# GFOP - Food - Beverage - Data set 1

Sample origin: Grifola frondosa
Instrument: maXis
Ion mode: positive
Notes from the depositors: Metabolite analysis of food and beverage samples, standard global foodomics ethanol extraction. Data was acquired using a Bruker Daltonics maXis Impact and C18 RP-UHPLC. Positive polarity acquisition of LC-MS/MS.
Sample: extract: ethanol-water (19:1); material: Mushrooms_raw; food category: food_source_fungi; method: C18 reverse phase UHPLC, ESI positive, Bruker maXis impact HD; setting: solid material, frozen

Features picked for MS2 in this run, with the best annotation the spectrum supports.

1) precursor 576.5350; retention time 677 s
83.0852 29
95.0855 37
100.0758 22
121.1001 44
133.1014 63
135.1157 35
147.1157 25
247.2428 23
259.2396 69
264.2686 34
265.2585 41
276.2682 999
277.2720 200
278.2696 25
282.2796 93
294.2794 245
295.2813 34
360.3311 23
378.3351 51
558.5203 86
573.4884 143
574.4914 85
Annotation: Lipid Cer 37:3;O2 (C37H69NO3, [M+H]+); chains and positions are not fixed. Estimated probability 0.98.
Assigned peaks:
  378.3351 = C24H44NO2+
  294.2794 = C19H36NO+
  282.2796 = C18H36NO+
  276.2682 = C19H34N+
  133.1014 = C10H13+

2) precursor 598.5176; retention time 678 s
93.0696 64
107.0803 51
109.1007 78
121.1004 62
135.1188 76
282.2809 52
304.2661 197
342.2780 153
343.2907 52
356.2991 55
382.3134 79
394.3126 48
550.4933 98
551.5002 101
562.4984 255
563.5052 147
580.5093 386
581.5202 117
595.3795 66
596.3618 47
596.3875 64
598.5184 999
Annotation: Lipid Cer 37:3;O2 (C37H69NO3, [M+Na]+); chains and positions are not fixed. Another ion of the same compound would help confirm this. Estimated probability 0.91.
Assigned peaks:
  598.5184 = precursor
  580.5093 = C37H67NNaO2+ (H2O lost)
  551.5002 = C36H66NNaO+•
  550.4933 = C36H65NNaO+ (CH4O2 lost)
  342.2780 = C21H37NNaO+
  121.1004 = C9H13+
  109.1007 = C8H13+
  93.0696 = C7H9+

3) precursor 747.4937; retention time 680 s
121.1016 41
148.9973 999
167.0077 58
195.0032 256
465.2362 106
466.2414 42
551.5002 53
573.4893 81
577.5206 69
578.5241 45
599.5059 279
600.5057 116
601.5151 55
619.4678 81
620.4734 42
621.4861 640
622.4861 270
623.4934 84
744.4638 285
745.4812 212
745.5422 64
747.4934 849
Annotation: Likely formula C41H73O8P ([M+Na]+, ion C41H73NaO8P+). Estimated probability 0.94.
Structure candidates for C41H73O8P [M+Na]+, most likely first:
  0.30 CCCCCC=CCC=CCCCCCCCC(=O)OCC(COP(=O)(O)OCC)OC(=O)CCCCCCCC=CCC=CCCCCC
  0.07 CCCC=CCC=CCCCCCCCC(=O)OCC(COP(=O)(O)OCC)OC(=O)CCCCCCCCCC=CCC=CCCCCC
  0.03 CCCCC=CCC=CCCCCCCCC(=O)OCC(COP(=O)(O)OCC)OC(=O)CCCCCCCC=CCC=CCCCCCC
  0.60 other
Assigned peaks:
  747.4934 = precursor
  599.5059 = C39H67O4+
  577.5206 = C37H69O4+
  573.4893 = C37H65O4+
  465.2362 = C23H39NaO6P+
  195.0032 = C3H9NaO6P+
  167.0077 = C2H9NaO5P+
  148.9973 = C2H7NaO4P+
  121.1016 = C9H13+

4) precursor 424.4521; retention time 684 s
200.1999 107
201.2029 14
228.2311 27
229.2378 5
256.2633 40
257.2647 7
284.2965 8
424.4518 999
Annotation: Likely formula C28H57NO ([M+H]+, ion C28H58NO+). Estimated probability 0.97.
Structure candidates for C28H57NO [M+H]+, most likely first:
  0.46 N-hexadecyldodecanamide, CCCCCCCCCCCCCCCCNC(=O)CCCCCCCCCCC
  0.14 N-dodecylhexadecanamide, CCCCCCCCCCCCCCCC(=O)NCCCCCCCCCCCC
  0.07 N-octadecyldecanamide, CCCCCCCCCCCCCCCCCCNC(=O)CCCCCCCCC
  0.04 N-octylicosanamide, CCCCCCCCCCCCCCCCCCCC(=O)NCCCCCCCC
  0.03 N-tetradecyltetradecanamide, CCCCCCCCCCCCCCNC(=O)CCCCCCCCCCCCC
  0.26 other
Assigned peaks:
  424.4518 = precursor
  284.2965 = C18H38NO+
  256.2633 = C16H34NO+
  228.2311 = C14H30NO+
  200.1999 = C12H26NO+

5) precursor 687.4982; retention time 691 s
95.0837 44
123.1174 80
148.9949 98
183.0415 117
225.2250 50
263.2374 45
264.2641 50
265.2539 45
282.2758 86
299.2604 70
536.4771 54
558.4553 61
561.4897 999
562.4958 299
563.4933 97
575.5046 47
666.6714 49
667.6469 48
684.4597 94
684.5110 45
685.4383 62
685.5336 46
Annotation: Likely formula C38H71O8P ([M+H]+, ion C38H72O8P+). Estimated probability 0.94.
Structure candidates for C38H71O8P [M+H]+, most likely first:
  0.30 CCCCCC=CCC=CCCCCCCCC(=O)OC(COC(=O)CCCCCCCCCCCCCC)COP(=O)(O)OCC
  0.03 CCCC=CCCCCCCCC(=O)OCC(COP(=O)(O)OCC)OC(=O)CCCCCCCCCC=CCCCCCCCC
  0.67 other
Assigned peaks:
  575.5046 = C37H67O4+
  561.4897 = C36H65O4+
  265.2539 = C18H33O+
  263.2374 = C18H31O+
  183.0415 = C5H12O5P+
  123.1174 = C9H15+

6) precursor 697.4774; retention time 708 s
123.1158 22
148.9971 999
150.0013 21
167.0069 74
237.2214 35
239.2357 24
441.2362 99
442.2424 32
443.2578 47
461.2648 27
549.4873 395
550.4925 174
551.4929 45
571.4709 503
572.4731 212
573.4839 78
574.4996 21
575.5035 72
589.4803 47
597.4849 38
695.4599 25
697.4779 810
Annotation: CCCCCCC=CCCCCCCCC(=O)OC(COC(=O)CCCCCCCCCCCCCCC)COP(=O)(O)OCC or a close isomer (C37H71O8P, [M+Na]+). Estimated probability 0.92.
Structure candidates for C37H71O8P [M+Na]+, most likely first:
  0.29 CCCCCCC=CCCCCCCCC(=O)OC(COC(=O)CCCCCCCCCCCCCCC)COP(=O)(O)OCC
  0.06 CCCCCCCCC=CCCCCCCCC(=O)OC(COC(=O)CCCCCCCCCCCCC)COP(=O)(O)OCC
  0.05 CCCCC=CCCCCCCCC(=O)OC(COC(=O)CCCCCCCCCCCCCCCCC)COP(=O)(O)OCC
  0.03 CCCCCC=CCCCCCCCC(=O)OC(COC(=O)CCCCCCCCCCCCCCCC)COP(=O)(O)OCC
  0.57 other
Assigned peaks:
  697.4779 = precursor
  575.5035 = C35H68NaO4+
  573.4839 = C35H66NaO4+
  571.4709 = C35H64NaO4+
  443.2578 = C23H40O6P+
  441.2362 = C21H39NaO6P+
  167.0069 = C2H9NaO5P+
  148.9971 = C2H7NaO4P+

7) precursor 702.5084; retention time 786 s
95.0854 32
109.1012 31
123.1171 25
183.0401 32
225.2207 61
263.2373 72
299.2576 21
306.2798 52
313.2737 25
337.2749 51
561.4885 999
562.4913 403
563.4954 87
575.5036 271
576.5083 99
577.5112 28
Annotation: [M+H]+ of PE 33:2, C38H72NO8P (rule-based lipid annotation).
Assigned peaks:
  575.5036 = C37H67O4+
  561.4885 = C36H65O4+
  337.2749 = C21H37O3+
  306.2798 = C20H36NO+
  263.2373 = C18H31O+
  225.2207 = C15H29O+

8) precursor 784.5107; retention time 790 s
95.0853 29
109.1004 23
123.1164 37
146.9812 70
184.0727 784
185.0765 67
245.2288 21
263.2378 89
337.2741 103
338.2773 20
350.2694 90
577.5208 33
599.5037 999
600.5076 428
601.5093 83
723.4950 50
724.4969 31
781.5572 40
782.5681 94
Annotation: Likely formula C42H74NO10P ([M+H]+, ion C42H75NO10P+). Class: Glycerophospholipids. Estimated probability 0.97.
Assigned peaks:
  723.4950 = C41H72O8P+ (CH3NO2 lost)
  599.5037 = C39H67O4+
  350.2694 = C21H36NO3+
  337.2741 = C21H37O3+
  263.2378 = C18H31O+
  184.0727 = C5H15NO4P+
